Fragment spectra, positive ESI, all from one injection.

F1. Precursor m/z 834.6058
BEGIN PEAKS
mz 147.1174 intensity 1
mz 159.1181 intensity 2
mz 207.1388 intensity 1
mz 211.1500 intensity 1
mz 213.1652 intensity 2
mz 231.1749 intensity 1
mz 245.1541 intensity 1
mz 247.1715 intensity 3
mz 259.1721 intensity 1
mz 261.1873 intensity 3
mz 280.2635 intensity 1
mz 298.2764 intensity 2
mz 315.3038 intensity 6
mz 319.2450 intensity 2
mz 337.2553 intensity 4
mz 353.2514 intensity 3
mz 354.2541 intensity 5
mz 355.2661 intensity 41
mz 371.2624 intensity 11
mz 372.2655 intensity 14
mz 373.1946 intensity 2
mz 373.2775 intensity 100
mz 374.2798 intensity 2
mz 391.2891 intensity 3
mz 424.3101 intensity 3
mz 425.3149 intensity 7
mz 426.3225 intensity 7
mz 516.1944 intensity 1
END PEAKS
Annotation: No confident match or formula. RT 503 s.

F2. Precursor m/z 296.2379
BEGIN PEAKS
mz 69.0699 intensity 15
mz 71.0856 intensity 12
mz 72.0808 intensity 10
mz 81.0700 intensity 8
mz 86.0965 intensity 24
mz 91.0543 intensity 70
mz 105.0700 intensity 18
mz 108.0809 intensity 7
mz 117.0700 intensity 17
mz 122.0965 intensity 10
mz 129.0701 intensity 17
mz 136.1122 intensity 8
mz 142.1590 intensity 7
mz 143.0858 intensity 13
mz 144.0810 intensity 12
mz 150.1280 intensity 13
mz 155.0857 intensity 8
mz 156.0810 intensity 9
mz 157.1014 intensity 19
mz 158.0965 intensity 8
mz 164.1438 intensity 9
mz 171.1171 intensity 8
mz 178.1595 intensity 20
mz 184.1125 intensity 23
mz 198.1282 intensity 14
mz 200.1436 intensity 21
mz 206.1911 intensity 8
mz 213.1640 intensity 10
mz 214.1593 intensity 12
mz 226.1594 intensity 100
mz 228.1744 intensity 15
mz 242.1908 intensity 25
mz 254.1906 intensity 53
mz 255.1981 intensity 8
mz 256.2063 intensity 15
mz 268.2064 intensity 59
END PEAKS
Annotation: Best ion formula, uncertain: C21H30N+. Estimated probability 0.63. RT 500 s.
Assigned peaks: m/z 69.0699 C5H9+ | m/z 71.0856 C5H11+ | m/z 72.0808 C4H10N+ | m/z 81.0700 C6H9+ | m/z 86.0965 C5H12N+ | m/z 91.0543 C7H7+ | m/z 105.0700 C8H9+ | m/z 108.0809 C7H10N+ | m/z 117.0700 C9H9+ | m/z 122.0965 C8H12N+ | m/z 129.0701 C10H9+ | m/z 136.1122 C9H14N+ | m/z 142.1590 C9H20N+ | m/z 143.0858 C11H11+ | m/z 144.0810 C10H10N+ | m/z 150.1280 C10H16N+ | m/z 155.0857 C12H11+ | m/z 156.0810 C11H10N+ | m/z 157.1014 C12H13+ | m/z 158.0965 C11H12N+ | m/z 164.1438 C11H18N+ | m/z 171.1171 C13H15+ | m/z 178.1595 C12H20N+ | m/z 184.1125 C13H14N+ | m/z 198.1282 C14H16N+ (C7H14 lost) | m/z 200.1436 C14H18N+ (C7H12 lost) | m/z 206.1911 C14H24N+ (C7H6 lost) | m/z 213.1640 C16H21+ (C5H9N lost) | m/z 214.1593 C15H20N+ (C6H10 lost) | m/z 226.1594 C16H20N+ (C5H10 lost) | m/z 228.1744 C16H22N+ (C5H8 lost) | m/z 242.1908 C17H24N+ (C4H6 lost) | m/z 254.1906 C18H24N+ (C3H6 lost) | m/z 256.2063 C18H26N+ (C3H4 lost) | m/z 268.2064 C19H26N+ (C2H4 lost)

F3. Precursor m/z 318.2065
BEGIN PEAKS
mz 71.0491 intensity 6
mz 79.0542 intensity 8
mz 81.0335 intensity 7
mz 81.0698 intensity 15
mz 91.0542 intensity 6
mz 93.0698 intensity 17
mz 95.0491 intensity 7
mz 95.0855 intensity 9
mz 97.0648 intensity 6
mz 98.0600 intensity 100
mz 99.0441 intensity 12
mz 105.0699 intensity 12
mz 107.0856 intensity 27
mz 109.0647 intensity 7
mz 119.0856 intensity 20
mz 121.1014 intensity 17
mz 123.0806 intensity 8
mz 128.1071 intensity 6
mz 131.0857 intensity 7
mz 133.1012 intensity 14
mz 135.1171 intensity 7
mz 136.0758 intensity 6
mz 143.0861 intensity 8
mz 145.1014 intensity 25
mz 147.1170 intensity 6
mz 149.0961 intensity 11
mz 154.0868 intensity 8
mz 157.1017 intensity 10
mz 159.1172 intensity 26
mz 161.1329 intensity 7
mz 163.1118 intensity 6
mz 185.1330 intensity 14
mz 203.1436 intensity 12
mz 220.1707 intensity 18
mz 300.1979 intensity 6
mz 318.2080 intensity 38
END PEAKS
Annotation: Ion formula C19H28NO3+; adduct and structure open. Estimated probability 0.99. RT 503 s.
Assigned peaks: m/z 71.0491 C4H7O+ | m/z 79.0542 C6H7+ | m/z 81.0335 C5H5O+ | m/z 81.0698 C6H9+ | m/z 91.0542 C7H7+ | m/z 93.0698 C7H9+ | m/z 95.0491 C6H7O+ | m/z 95.0855 C7H11+ | m/z 97.0648 C6H9O+ | m/z 98.0600 C5H8NO+ | m/z 99.0441 C5H7O2+ | m/z 105.0699 C8H9+ | m/z 107.0856 C8H11+ | m/z 109.0647 C7H9O+ | m/z 119.0856 C9H11+ | m/z 121.1014 C9H13+ | m/z 123.0806 C8H11O+ | m/z 128.1071 C7H14NO+ | m/z 131.0857 C10H11+ | m/z 133.1012 C10H13+ | m/z 135.1171 C10H15+ | m/z 136.0758 C8H10NO+ | m/z 143.0861 C11H11+ | m/z 145.1014 C11H13+ | m/z 147.1170 C11H15+ | m/z 149.0961 C10H13O+ | m/z 154.0868 C8H12NO2+ | m/z 157.1017 C12H13+ | m/z 159.1172 C12H15+ | m/z 161.1329 C12H17+ | m/z 163.1118 C11H15O+ | m/z 185.1330 C14H17+ | m/z 203.1436 C14H19O+ | m/z 220.1707 C14H22NO+ (C5H6O2 lost) | m/z 318.2080 C19H28NO3+ (precursor)

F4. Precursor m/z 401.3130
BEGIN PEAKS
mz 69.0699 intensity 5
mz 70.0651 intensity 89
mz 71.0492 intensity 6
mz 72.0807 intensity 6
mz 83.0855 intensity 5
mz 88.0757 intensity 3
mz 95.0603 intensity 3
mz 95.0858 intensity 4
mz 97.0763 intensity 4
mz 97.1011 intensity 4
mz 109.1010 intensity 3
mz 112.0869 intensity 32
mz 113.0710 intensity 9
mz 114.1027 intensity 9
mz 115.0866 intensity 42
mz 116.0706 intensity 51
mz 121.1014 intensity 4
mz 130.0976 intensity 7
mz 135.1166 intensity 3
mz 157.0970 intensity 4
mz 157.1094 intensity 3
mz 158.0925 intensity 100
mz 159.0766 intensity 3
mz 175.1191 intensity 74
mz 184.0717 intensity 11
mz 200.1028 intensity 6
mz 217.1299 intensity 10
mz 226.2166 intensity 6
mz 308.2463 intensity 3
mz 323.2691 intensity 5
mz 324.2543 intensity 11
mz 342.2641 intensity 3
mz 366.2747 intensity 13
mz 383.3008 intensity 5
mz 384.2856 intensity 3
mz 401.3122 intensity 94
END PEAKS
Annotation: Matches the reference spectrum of 3-hydroxytetradecanoyl arginine. Formula C20H40N4O4, ion [M+H]+, structure CCCCCCCCCCCC(O)CC(=O)NC(CCCNC(=N)N)C(=O)O. Chain isomers are possible. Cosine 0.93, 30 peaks. RT 502 s.
Assigned peaks: m/z 69.0699 C5H9+ | m/z 70.0651 C4H8N+ | m/z 71.0492 C4H7O+ | m/z 72.0807 C4H10N+ | m/z 83.0855 C6H11+ | m/z 88.0757 C4H10NO+ | m/z 95.0858 C7H11+ | m/z 97.1011 C7H13+ | m/z 112.0869 C5H10N3+ | m/z 113.0710 C5H9N2O+ | m/z 114.1027 C5H12N3+ | m/z 115.0866 C5H11N2O+ | m/z 116.0706 C5H10NO2+ | m/z 130.0976 C5H12N3O+ | m/z 157.0970 C7H13N2O2+ | m/z 157.1094 C6H13N4O+ | m/z 158.0925 C6H12N3O2+ | m/z 159.0766 C6H11N2O3+ | m/z 175.1191 C6H15N4O2+ | m/z 184.0717 C7H10N3O3+ | m/z 200.1028 C8H14N3O3+ | m/z 217.1299 C8H17N4O3+ | m/z 226.2166 C14H28NO+ | m/z 323.2691 C19H35N2O2+ (CH6N2O2 lost) | m/z 324.2543 C19H34NO3+ (CH7N3O lost) | m/z 342.2641 C19H36NO4+ (CH5N3 lost) | m/z 366.2747 C20H36N3O3+ (H2O + NH3 lost) | m/z 383.3008 C20H39N4O3+ (H2O lost) | m/z 384.2856 C20H38N3O4+ (NH3 lost) | m/z 401.3122 C20H41N4O4+ (precursor)

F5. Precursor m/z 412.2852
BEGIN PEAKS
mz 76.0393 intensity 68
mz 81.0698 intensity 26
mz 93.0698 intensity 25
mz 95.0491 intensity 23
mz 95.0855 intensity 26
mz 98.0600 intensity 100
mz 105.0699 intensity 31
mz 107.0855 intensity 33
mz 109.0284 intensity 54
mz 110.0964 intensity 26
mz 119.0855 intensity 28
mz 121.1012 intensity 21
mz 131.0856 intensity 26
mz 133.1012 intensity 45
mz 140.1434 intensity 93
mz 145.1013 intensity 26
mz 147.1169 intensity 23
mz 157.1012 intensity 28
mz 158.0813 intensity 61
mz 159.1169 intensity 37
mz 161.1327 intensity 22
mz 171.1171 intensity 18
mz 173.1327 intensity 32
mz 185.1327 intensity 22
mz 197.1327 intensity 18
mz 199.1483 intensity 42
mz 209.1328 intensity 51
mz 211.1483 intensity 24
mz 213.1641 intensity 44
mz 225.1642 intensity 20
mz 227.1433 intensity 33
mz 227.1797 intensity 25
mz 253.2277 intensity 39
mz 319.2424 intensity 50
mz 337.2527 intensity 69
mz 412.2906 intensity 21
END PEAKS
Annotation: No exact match. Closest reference: Glycoursodeoxycholic acid, CC(CCC(=O)NCC(=O)O)C1CCC2C3C(O)CC4CC(O)CCC4(C)C3CCC12C ([M+H-2H2O]+ 414.3003), shifted by -2.0157 (-H2). Ion formula C26H38NO3+. The scaffold is a hypothesis. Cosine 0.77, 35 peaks. RT 505 s.
Assigned peaks: m/z 76.0393 C2H6NO2+ | m/z 81.0698 C6H9+ | m/z 93.0698 C7H9+ | m/z 95.0855 C7H11+ | m/z 105.0699 C8H9+ | m/z 107.0855 C8H11+ | m/z 119.0855 C9H11+ | m/z 121.1012 C9H13+ | m/z 131.0856 C10H11+ | m/z 133.1012 C10H13+ | m/z 145.1013 C11H13+ | m/z 147.1169 C11H15+ | m/z 157.1012 C12H13+ | m/z 158.0813 C7H12NO3+ | m/z 159.1169 C12H15+ | m/z 161.1327 C12H17+ | m/z 171.1171 C13H15+ | m/z 173.1327 C13H17+ | m/z 185.1327 C14H17+ | m/z 197.1327 C15H17+ | m/z 199.1483 C15H19+ | m/z 209.1328 C16H17+ | m/z 211.1483 C16H19+ | m/z 213.1641 C16H21+ | m/z 225.1642 C17H21+ | m/z 227.1433 C16H19O+ | m/z 227.1797 C17H23+ | m/z 319.2424 C24H31+ (C2H7NO3 lost) | m/z 337.2527 C24H33O+ (C2H5NO2 lost)

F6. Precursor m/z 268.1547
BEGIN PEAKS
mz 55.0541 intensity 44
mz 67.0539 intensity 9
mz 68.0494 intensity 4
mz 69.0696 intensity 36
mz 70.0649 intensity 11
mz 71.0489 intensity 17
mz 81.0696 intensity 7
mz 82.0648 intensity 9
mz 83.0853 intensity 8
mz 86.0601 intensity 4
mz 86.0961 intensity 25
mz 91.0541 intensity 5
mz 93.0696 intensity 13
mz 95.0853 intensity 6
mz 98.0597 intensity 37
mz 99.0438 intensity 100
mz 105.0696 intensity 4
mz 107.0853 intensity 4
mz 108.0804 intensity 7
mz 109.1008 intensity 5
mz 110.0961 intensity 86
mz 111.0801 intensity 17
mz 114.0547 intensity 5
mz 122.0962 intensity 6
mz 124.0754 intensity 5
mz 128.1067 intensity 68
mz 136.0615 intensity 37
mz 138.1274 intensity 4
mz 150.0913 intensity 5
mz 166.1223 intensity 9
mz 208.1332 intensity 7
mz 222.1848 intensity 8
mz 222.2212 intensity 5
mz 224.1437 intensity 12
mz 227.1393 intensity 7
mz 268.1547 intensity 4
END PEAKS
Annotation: Ion formula C14H22NO4+; adduct and structure open. May be an in-source fragment. Estimated probability 0.98. RT 505 s.
Assigned peaks: m/z 55.0541 C4H7+ | m/z 67.0539 C5H7+ | m/z 68.0494 C4H6N+ | m/z 69.0696 C5H9+ | m/z 70.0649 C4H8N+ | m/z 71.0489 C4H7O+ | m/z 81.0696 C6H9+ | m/z 82.0648 C5H8N+ | m/z 83.0853 C6H11+ | m/z 86.0601 C4H8NO+ | m/z 86.0961 C5H12N+ | m/z 91.0541 C7H7+ | m/z 93.0696 C7H9+ | m/z 95.0853 C7H11+ | m/z 98.0597 C5H8NO+ | m/z 99.0438 C5H7O2+ | m/z 105.0696 C8H9+ | m/z 108.0804 C7H10N+ | m/z 109.1008 C8H13+ | m/z 110.0961 C7H12N+ | m/z 111.0801 C7H11O+ | m/z 114.0547 C5H8NO2+ | m/z 122.0962 C8H12N+ | m/z 124.0754 C7H10NO+ | m/z 128.1067 C7H14NO+ | m/z 136.0615 C4H10NO4+ | m/z 138.1274 C9H16N+ | m/z 150.0913 C9H12NO+ | m/z 166.1223 C10H16NO+ | m/z 208.1332 C12H18NO2+ (C2H4O2 lost) | m/z 268.1547 C14H22NO4+ (precursor)

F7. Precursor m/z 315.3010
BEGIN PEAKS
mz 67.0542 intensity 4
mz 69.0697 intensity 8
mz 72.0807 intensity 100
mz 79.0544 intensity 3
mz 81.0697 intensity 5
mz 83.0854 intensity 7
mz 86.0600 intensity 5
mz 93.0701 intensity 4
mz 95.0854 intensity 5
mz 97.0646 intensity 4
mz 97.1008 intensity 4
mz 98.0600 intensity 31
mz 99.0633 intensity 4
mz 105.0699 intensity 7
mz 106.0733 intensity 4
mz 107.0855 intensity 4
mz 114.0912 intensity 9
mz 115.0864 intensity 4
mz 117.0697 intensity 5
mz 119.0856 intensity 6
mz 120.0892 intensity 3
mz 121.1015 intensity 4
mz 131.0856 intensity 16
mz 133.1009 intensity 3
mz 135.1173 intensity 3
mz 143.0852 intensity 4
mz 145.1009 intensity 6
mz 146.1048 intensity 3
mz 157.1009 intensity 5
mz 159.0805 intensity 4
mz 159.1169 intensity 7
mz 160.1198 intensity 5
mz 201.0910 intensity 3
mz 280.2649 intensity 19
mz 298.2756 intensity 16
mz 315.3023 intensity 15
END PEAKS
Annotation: Likely formula C18H38N2O2 ([M+H]+, ion C18H39N2O2+). Likely class: Fatty Acyls. Estimated probability 0.95. RT 502 s.
Assigned peaks: m/z 69.0697 C5H9+ | m/z 72.0807 C4H10N+ | m/z 81.0697 C6H9+ | m/z 83.0854 C6H11+ | m/z 86.0600 C4H8NO+ | m/z 95.0854 C7H11+ | m/z 98.0600 C5H8NO+ | m/z 105.0699 C8H9+ | m/z 114.0912 C6H12NO+ | m/z 117.0697 C9H9+ | m/z 119.0856 C9H11+ | m/z 121.1015 C9H13+ | m/z 131.0856 C10H11+ | m/z 145.1009 C11H13+ | m/z 159.1169 C12H15+ | m/z 315.3023 C18H39N2O2+ (precursor)

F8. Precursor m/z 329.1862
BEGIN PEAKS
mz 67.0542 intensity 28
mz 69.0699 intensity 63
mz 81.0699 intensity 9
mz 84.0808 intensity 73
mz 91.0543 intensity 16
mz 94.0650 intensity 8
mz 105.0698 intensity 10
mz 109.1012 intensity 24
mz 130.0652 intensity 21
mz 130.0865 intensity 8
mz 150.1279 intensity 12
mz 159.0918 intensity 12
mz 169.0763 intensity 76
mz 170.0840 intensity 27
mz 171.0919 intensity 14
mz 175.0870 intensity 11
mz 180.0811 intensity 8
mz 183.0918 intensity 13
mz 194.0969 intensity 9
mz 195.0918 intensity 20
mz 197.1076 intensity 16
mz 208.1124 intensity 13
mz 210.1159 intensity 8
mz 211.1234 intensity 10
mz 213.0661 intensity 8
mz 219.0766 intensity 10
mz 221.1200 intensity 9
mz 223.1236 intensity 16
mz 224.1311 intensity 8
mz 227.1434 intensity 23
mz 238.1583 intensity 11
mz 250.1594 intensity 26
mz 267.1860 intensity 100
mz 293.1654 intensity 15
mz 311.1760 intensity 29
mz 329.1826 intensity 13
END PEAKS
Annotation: Likely formula C19H24N2O3 ([M+H]+, ion C19H25N2O3+). Estimated probability 0.76. RT 499 s.
Assigned peaks: m/z 67.0542 C5H7+ | m/z 69.0699 C5H9+ | m/z 81.0699 C6H9+ | m/z 84.0808 C5H10N+ | m/z 91.0543 C7H7+ | m/z 94.0650 C6H8N+ | m/z 105.0698 C8H9+ | m/z 109.1012 C8H13+ | m/z 130.0652 C9H8N+ | m/z 130.0865 C6H12NO2+ | m/z 150.1279 C10H16N+ | m/z 159.0918 C10H11N2+ | m/z 169.0763 C11H9N2+ | m/z 170.0840 C11H10N2+• | m/z 171.0919 C11H11N2+ | m/z 175.0870 C10H11N2O+ | m/z 180.0811 C13H10N+ | m/z 183.0918 C12H11N2+ | m/z 194.0969 C14H12N+ | m/z 195.0918 C13H11N2+ | m/z 197.1076 C13H13N2+ | m/z 208.1124 C15H14N+ | m/z 211.1234 C14H15N2+ | m/z 213.0661 C12H9N2O2+ | m/z 219.0766 C11H11N2O3+ | m/z 223.1236 C15H15N2+ | m/z 227.1434 C16H19O+ | m/z 238.1583 C17H20N+ (C2H5NO3 lost) | m/z 250.1594 C18H20N+ (CH5NO3 lost) | m/z 267.1860 C18H23N2+ (CH2O3 lost) | m/z 293.1654 C19H21N2O+ (2 H2O lost) | m/z 311.1760 C19H23N2O2+ (H2O lost) | m/z 329.1826 C19H25N2O3+ (precursor)

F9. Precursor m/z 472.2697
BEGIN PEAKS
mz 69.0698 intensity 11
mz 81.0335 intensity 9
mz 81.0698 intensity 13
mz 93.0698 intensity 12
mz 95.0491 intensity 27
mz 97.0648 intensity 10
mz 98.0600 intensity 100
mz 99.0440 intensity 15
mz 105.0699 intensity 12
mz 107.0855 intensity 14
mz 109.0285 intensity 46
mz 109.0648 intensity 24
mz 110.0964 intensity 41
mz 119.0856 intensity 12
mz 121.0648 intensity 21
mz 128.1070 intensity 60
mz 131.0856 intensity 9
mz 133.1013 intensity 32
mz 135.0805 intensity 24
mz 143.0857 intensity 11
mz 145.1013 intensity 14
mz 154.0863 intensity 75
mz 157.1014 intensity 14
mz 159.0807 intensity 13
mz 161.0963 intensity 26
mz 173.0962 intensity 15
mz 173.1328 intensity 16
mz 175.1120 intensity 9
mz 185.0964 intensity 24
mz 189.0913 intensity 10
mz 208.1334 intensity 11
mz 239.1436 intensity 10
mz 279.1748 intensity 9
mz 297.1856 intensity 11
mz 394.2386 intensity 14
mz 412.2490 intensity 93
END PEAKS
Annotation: Ion formula C27H38NO6+; adduct and structure open. Estimated probability 1.00. RT 505 s.
Assigned peaks: m/z 69.0698 C5H9+ | m/z 81.0335 C5H5O+ | m/z 81.0698 C6H9+ | m/z 93.0698 C7H9+ | m/z 95.0491 C6H7O+ | m/z 97.0648 C6H9O+ | m/z 98.0600 C5H8NO+ | m/z 99.0440 C5H7O2+ | m/z 105.0699 C8H9+ | m/z 107.0855 C8H11+ | m/z 109.0285 C6H5O2+ | m/z 109.0648 C7H9O+ | m/z 110.0964 C7H12N+ | m/z 119.0856 C9H11+ | m/z 121.0648 C8H9O+ | m/z 128.1070 C7H14NO+ | m/z 131.0856 C10H11+ | m/z 133.1013 C10H13+ | m/z 135.0805 C9H11O+ | m/z 143.0857 C11H11+ | m/z 145.1013 C11H13+ | m/z 154.0863 C8H12NO2+ | m/z 157.1014 C12H13+ | m/z 159.0807 C11H11O+ | m/z 161.0963 C11H13O+ | m/z 173.0962 C12H13O+ | m/z 173.1328 C13H17+ | m/z 175.1120 C12H15O+ | m/z 185.0964 C13H13O+ | m/z 189.0913 C12H13O2+ | m/z 208.1334 C12H18NO2+ | m/z 239.1436 C17H19O+ | m/z 279.1748 C20H23O+ | m/z 297.1856 C20H25O2+ | m/z 394.2386 C25H32NO3+ (C2H6O3 lost) | m/z 412.2490 C25H34NO4+ (C2H4O2 lost)

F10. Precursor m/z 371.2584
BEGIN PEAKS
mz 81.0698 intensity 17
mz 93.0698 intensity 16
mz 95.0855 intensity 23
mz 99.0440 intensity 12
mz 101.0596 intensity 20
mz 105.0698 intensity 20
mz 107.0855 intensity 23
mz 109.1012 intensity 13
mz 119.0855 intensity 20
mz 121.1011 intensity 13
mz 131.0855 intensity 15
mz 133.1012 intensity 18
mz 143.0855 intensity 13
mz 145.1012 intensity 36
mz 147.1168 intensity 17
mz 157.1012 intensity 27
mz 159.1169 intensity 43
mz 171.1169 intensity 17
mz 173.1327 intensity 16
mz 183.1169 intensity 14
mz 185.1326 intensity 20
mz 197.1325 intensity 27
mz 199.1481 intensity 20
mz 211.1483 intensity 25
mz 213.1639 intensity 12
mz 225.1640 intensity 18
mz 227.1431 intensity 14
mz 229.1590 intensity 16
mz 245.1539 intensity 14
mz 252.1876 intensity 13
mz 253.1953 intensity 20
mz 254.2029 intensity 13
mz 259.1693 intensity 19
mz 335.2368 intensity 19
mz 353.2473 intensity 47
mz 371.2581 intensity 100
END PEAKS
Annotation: Ion formula C24H35O3+; adduct and structure open. Likely class: Steroids and steroid derivatives. Estimated probability 1.00. RT 504 s.
Assigned peaks: m/z 81.0698 C6H9+ | m/z 93.0698 C7H9+ | m/z 95.0855 C7H11+ | m/z 99.0440 C5H7O2+ | m/z 101.0596 C5H9O2+ | m/z 105.0698 C8H9+ | m/z 107.0855 C8H11+ | m/z 109.1012 C8H13+ | m/z 119.0855 C9H11+ | m/z 121.1011 C9H13+ | m/z 131.0855 C10H11+ | m/z 133.1012 C10H13+ | m/z 143.0855 C11H11+ | m/z 145.1012 C11H13+ | m/z 147.1168 C11H15+ | m/z 157.1012 C12H13+ | m/z 159.1169 C12H15+ | m/z 171.1169 C13H15+ | m/z 173.1327 C13H17+ | m/z 183.1169 C14H15+ | m/z 185.1326 C14H17+ | m/z 197.1325 C15H17+ | m/z 199.1481 C15H19+ | m/z 211.1483 C16H19+ | m/z 213.1639 C16H21+ | m/z 225.1640 C17H21+ | m/z 227.1431 C16H19O+ | m/z 229.1590 C16H21O+ | m/z 245.1539 C16H21O2+ | m/z 252.1876 C19H24+• | m/z 253.1953 C19H25+ | m/z 254.2029 C19H26+• | m/z 259.1693 C17H23O2+ | m/z 335.2368 C24H31O+ (2 H2O lost) | m/z 353.2473 C24H33O2+ (H2O lost) | m/z 371.2581 C24H35O3+ (precursor)

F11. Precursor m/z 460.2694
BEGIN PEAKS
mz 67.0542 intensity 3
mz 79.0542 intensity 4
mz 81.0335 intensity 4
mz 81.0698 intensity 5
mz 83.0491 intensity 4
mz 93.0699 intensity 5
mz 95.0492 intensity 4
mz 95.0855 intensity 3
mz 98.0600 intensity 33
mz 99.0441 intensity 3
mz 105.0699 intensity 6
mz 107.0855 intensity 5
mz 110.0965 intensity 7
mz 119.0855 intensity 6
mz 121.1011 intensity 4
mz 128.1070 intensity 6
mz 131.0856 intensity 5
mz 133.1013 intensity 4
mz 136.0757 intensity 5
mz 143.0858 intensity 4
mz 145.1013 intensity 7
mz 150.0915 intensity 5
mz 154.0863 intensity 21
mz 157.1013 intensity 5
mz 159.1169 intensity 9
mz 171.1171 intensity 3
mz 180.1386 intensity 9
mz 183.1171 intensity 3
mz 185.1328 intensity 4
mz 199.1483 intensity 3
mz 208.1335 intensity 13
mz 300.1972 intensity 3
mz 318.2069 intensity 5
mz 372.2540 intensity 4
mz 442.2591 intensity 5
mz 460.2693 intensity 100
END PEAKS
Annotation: Ion formula C26H38NO6+; adduct and structure open. Estimated probability 1.00. RT 503 s.
Assigned peaks: m/z 67.0542 C5H7+ | m/z 79.0542 C6H7+ | m/z 81.0335 C5H5O+ | m/z 81.0698 C6H9+ | m/z 83.0491 C5H7O+ | m/z 93.0699 C7H9+ | m/z 95.0492 C6H7O+ | m/z 95.0855 C7H11+ | m/z 98.0600 C5H8NO+ | m/z 99.0441 C5H7O2+ | m/z 105.0699 C8H9+ | m/z 107.0855 C8H11+ | m/z 110.0965 C7H12N+ | m/z 119.0855 C9H11+ | m/z 121.1011 C9H13+ | m/z 128.1070 C7H14NO+ | m/z 131.0856 C10H11+ | m/z 133.1013 C10H13+ | m/z 136.0757 C8H10NO+ | m/z 143.0858 C11H11+ | m/z 145.1013 C11H13+ | m/z 150.0915 C9H12NO+ | m/z 154.0863 C8H12NO2+ | m/z 157.1013 C12H13+ | m/z 159.1169 C12H15+ | m/z 171.1171 C13H15+ | m/z 180.1386 C11H18NO+ | m/z 183.1171 C14H15+ | m/z 185.1328 C14H17+ | m/z 199.1483 C15H19+ | m/z 208.1335 C12H18NO2+ | m/z 300.1972 C19H26NO2+ | m/z 318.2069 C19H28NO3+ | m/z 372.2540 C23H34NO3+ (C3H4O3 lost) | m/z 442.2591 C26H36NO5+ (H2O lost) | m/z 460.2693 C26H38NO6+ (precursor)

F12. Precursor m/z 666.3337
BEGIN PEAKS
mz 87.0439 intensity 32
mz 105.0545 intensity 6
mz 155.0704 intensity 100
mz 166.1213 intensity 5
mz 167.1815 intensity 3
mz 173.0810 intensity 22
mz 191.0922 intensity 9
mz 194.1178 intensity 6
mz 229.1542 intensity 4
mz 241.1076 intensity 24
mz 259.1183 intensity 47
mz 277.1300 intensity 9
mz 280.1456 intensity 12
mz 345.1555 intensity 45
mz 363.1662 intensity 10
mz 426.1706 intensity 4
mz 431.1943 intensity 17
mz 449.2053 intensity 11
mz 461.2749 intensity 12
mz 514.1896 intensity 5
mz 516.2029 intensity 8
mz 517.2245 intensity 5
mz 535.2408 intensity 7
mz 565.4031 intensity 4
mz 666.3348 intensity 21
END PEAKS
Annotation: Likely formula C30H48O15 ([M+NH4]+, ion C30H52NO15+). Estimated probability 0.95. RT 501 s.
Assigned peaks: m/z 87.0439 C4H7O2+ | m/z 105.0545 C4H9O3+ | m/z 155.0704 C8H11O3+ | m/z 173.0810 C8H13O4+ | m/z 191.0922 C8H15O5+ | m/z 194.1178 C11H16NO2+ | m/z 241.1076 C12H17O5+ | m/z 259.1183 C12H19O6+ | m/z 280.1456 C19H20O2+• | m/z 345.1555 C16H25O8+ | m/z 363.1662 C16H27O9+ | m/z 461.2749 C23H41O9+ | m/z 666.3348 C30H52NO15+ (precursor)
Chance of each structure for C30H48O15 [M+NH4]+: CCOC(=O)CC(C)OC(=O)CC(C)OC(=O)CC(C)OC(=O)CC(C)OC(=O)CC(C)OC(=O)CC(C)OC(=O)CC(C)O (in silico), p=14% | not listed, p=86%

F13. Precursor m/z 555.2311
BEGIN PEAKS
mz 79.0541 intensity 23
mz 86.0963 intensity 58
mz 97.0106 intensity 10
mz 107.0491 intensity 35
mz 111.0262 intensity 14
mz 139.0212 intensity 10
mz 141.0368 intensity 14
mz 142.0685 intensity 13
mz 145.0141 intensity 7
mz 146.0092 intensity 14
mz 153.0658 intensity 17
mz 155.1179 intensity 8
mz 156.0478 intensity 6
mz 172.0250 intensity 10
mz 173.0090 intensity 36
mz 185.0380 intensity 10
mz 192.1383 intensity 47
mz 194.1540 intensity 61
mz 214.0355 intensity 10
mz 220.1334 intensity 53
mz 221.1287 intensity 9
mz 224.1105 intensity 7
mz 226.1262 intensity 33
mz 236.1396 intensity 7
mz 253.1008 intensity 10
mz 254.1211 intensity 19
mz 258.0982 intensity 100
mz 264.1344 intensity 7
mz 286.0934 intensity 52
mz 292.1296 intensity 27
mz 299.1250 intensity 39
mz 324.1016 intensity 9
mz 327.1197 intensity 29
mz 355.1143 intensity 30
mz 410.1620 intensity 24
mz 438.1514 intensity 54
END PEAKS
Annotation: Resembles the [M+H]+ spectrum of Romidepsin (CCC1=NC(=O)C2CSSCCC=CC(CC(=O)NC(C(C)C)C(=O)N2)OC(=O)C(C(C)C)NC1=O, m/z 541.2149); the precursor differs by +CH2. Likely C25H38N4O6S2, observed as [M+H]+. Probably one more CH2 (methylated form or homolog); the site is not known. RT 500 s.
Assigned peaks: m/z 79.0541 C6H7+ | m/z 86.0963 C5H12N+ | m/z 97.0106 C5H5S+ | m/z 107.0491 C7H7O+ | m/z 111.0262 C6H7S+ | m/z 139.0212 C7H7OS+ | m/z 141.0368 C7H9OS+ | m/z 142.0685 C7H12NS+ | m/z 153.0658 C7H9N2O2+ | m/z 155.1179 C8H15N2O+ | m/z 156.0478 C7H10NOS+ | m/z 192.1383 C12H18NO+ | m/z 194.1540 C12H20NO+ | m/z 220.1334 C13H18NO2+ | m/z 221.1287 C12H17N2O2+ | m/z 224.1105 C12H18NOS+ | m/z 226.1262 C12H20NOS+ | m/z 254.1211 C13H20NO2S+ | m/z 286.0934 C13H20NO2S2+ | m/z 292.1296 C14H18N3O4+ | m/z 324.1016 C14H18N3O4S+ | m/z 355.1143 C16H23N2O3S2+ | m/z 438.1514 C20H28N3O4S2+

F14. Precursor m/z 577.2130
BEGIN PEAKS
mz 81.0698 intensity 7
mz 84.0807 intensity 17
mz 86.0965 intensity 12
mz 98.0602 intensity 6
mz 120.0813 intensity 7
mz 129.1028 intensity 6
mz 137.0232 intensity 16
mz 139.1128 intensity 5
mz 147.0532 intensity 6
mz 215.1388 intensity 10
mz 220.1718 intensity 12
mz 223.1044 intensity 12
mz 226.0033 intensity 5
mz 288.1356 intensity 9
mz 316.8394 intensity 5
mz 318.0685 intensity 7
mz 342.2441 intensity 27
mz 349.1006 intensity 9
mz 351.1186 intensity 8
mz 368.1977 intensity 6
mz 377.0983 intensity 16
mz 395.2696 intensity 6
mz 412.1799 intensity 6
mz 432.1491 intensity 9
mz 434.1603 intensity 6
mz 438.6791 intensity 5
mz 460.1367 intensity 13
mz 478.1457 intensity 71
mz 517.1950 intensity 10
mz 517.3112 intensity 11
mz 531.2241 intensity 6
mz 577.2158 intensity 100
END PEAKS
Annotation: Likely formula C25H38N4O6S2 ([M+Na]+, ion C25H38N4NaO6S2+). This ion alone may not settle the call. Estimated probability 0.91. RT 501 s.
Assigned peaks: m/z 81.0698 C6H9+ | m/z 84.0807 C5H10N+ | m/z 86.0965 C5H12N+ | m/z 98.0602 C5H8NO+ | m/z 120.0813 C8H10N+ | m/z 129.1028 C6H13N2O+ | m/z 137.0232 C7H5O3+ | m/z 139.1128 C9H15O+ | m/z 147.0532 C6H8N2NaO+ | m/z 215.1388 C10H19N2O3+ | m/z 342.2441 C22H32NO2+ | m/z 377.0983 C18H21N2O3S2+ | m/z 412.1799 C20H30NO6S+ | m/z 434.1603 C20H29NNaO6S+ | m/z 460.1367 C22H26N3O4S2+ | m/z 517.1950 C25H33N4O4S2+ (H5NaO2 lost) | m/z 531.2241 C24H36N4NaO6S+ (CH2S lost) | m/z 577.2158 C25H38N4NaO6S2+ (precursor)

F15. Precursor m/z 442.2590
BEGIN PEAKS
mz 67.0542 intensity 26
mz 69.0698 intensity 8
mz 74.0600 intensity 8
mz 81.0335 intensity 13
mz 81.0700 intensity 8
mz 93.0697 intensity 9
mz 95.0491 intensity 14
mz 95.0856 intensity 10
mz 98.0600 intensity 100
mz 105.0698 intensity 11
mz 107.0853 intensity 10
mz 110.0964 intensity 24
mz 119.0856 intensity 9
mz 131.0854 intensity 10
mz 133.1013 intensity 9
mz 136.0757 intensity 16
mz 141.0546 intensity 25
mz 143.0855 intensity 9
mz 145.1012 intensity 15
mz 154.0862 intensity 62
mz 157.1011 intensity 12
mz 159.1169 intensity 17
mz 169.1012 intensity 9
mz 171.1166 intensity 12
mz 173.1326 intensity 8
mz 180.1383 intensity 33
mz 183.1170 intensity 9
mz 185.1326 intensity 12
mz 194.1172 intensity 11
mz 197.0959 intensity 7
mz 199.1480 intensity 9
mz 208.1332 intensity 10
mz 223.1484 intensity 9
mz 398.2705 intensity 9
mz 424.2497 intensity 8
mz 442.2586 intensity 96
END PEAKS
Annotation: Ion formula C26H36NO5+; adduct and structure open. Estimated probability 0.98. RT 503 s.
Assigned peaks: m/z 67.0542 C5H7+ | m/z 69.0698 C5H9+ | m/z 74.0600 C3H8NO+ | m/z 81.0335 C5H5O+ | m/z 81.0700 C6H9+ | m/z 93.0697 C7H9+ | m/z 95.0491 C6H7O+ | m/z 95.0856 C7H11+ | m/z 98.0600 C5H8NO+ | m/z 105.0698 C8H9+ | m/z 107.0853 C8H11+ | m/z 110.0964 C7H12N+ | m/z 119.0856 C9H11+ | m/z 131.0854 C10H11+ | m/z 133.1013 C10H13+ | m/z 136.0757 C8H10NO+ | m/z 141.0546 C7H9O3+ | m/z 143.0855 C11H11+ | m/z 145.1012 C11H13+ | m/z 154.0862 C8H12NO2+ | m/z 157.1011 C12H13+ | m/z 159.1169 C12H15+ | m/z 169.1012 C13H13+ | m/z 171.1166 C13H15+ | m/z 173.1326 C13H17+ | m/z 180.1383 C11H18NO+ | m/z 183.1170 C14H15+ | m/z 185.1326 C14H17+ | m/z 194.1172 C11H16NO2+ | m/z 197.0959 C14H13O+ | m/z 199.1480 C15H19+ | m/z 208.1332 C12H18NO2+ | m/z 223.1484 C17H19+ | m/z 398.2705 C25H36NO3+ (CO2 lost) | m/z 424.2497 C26H34NO4+ (H2O lost) | m/z 442.2586 C26H36NO5+ (precursor)

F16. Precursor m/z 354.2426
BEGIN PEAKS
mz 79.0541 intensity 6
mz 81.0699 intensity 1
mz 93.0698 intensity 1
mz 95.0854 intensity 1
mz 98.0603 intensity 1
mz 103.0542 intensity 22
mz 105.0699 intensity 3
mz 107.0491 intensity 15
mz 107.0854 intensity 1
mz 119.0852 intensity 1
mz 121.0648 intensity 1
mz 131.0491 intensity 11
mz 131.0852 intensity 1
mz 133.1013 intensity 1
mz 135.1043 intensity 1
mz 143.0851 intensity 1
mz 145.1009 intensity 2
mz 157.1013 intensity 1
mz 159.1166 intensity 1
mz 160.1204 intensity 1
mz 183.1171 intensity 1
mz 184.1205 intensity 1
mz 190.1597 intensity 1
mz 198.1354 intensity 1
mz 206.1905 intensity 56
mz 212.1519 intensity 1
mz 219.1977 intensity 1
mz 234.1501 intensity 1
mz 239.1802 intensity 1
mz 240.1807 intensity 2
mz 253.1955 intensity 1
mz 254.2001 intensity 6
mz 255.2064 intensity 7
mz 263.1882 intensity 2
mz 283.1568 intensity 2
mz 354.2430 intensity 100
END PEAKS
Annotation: Ion formula C23H32NO2+; adduct and structure open. Estimated probability 0.99. RT 504 s.
Assigned peaks: m/z 79.0541 C6H7+ | m/z 103.0542 C8H7+ | m/z 105.0699 C8H9+ | m/z 107.0491 C7H7O+ | m/z 131.0491 C9H7O+ | m/z 206.1905 C14H24N+ | m/z 354.2430 C23H32NO2+ (precursor)

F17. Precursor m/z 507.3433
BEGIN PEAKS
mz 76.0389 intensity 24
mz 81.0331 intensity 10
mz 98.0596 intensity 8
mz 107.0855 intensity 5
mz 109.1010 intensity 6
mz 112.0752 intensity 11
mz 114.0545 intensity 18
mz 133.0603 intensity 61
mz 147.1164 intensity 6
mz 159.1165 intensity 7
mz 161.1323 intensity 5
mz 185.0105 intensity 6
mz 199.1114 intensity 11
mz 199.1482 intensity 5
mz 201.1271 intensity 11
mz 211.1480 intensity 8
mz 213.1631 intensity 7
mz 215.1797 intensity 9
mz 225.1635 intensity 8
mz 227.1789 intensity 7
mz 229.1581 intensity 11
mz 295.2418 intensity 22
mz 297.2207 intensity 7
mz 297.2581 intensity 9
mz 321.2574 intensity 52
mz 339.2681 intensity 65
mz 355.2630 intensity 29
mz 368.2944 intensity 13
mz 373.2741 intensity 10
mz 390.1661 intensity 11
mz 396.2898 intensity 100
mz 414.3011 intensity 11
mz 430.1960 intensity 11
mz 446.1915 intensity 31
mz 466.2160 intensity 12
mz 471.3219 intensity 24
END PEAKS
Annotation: Likely formula C28H46N2O6 ([M+H]+, ion C28H47N2O6+). Likely class: Steroids and steroid derivatives. Estimated probability 0.95. RT 506 s.
Assigned peaks: m/z 76.0389 C2H6NO2+ | m/z 81.0331 C5H5O+ | m/z 98.0596 C5H8NO+ | m/z 107.0855 C8H11+ | m/z 109.1010 C8H13+ | m/z 112.0752 C6H10NO+ | m/z 114.0545 C5H8NO2+ | m/z 133.0603 C4H9N2O3+ | m/z 147.1164 C11H15+ | m/z 159.1165 C12H15+ | m/z 161.1323 C12H17+ | m/z 199.1114 C14H15O+ | m/z 199.1482 C15H19+ | m/z 201.1271 C14H17O+ | m/z 211.1480 C16H19+ | m/z 213.1631 C16H21+ | m/z 215.1797 C16H23+ | m/z 225.1635 C17H21+ | m/z 227.1789 C17H23+ | m/z 229.1581 C16H21O+ | m/z 295.2418 C22H31+ | m/z 297.2207 C21H29O+ | m/z 297.2581 C22H33+ | m/z 339.2681 C24H35O+ | m/z 355.2630 C24H35O2+ | m/z 368.2944 C25H38NO+ | m/z 373.2741 C24H37O3+ | m/z 396.2898 C26H38NO2+ | m/z 414.3011 C26H40NO3+ (C2H7NO3 lost) | m/z 471.3219 C28H43N2O4+ (2 H2O lost)

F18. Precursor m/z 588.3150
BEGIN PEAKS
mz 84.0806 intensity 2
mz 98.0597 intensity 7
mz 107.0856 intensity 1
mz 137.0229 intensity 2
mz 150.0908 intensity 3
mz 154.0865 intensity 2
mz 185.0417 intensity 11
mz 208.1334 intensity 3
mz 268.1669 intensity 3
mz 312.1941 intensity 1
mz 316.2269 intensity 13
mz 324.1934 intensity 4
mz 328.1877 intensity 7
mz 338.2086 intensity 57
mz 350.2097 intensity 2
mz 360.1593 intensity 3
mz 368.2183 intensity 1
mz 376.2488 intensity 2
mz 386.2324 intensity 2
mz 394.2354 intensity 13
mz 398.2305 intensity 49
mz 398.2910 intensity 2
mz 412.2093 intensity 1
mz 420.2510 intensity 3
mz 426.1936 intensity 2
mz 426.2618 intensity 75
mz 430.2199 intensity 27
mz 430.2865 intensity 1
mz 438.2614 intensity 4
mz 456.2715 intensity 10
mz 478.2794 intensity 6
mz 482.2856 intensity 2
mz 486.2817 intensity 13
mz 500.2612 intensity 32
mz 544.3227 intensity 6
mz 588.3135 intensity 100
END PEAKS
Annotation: Likely formula C30H47NO9 ([M+Na]+, ion C30H47NNaO9+). Estimated probability 0.99. RT 499 s.
Assigned peaks: m/z 98.0597 C5H8NO+ | m/z 185.0417 C6H10NaO5+ | m/z 208.1334 C12H18NO2+ | m/z 268.1669 C16H23NNaO+ | m/z 316.2269 C20H30NO2+ | m/z 324.1934 C19H27NNaO2+ | m/z 328.1877 C18H27NNaO3+ | m/z 338.2086 C20H29NNaO2+ | m/z 394.2354 C23H33NNaO3+ | m/z 398.2305 C22H33NNaO4+ | m/z 420.2510 C25H35NNaO3+ | m/z 426.2618 C24H37NNaO4+ | m/z 430.2199 C22H33NNaO6+ | m/z 438.2614 C25H37NNaO4+ | m/z 456.2715 C25H39NNaO5+ | m/z 486.2817 C26H41NNaO6+ | m/z 500.2612 C26H39NNaO7+ (C4H8O2 lost) | m/z 588.3135 C30H47NNaO9+ (precursor)

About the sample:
Organism: Burkholderia
Instrument: Orbitrap ID-X
Method: Orbitrap ID-X LC-MS/MS
Extract: butanol
Medium: 2S4G
Title: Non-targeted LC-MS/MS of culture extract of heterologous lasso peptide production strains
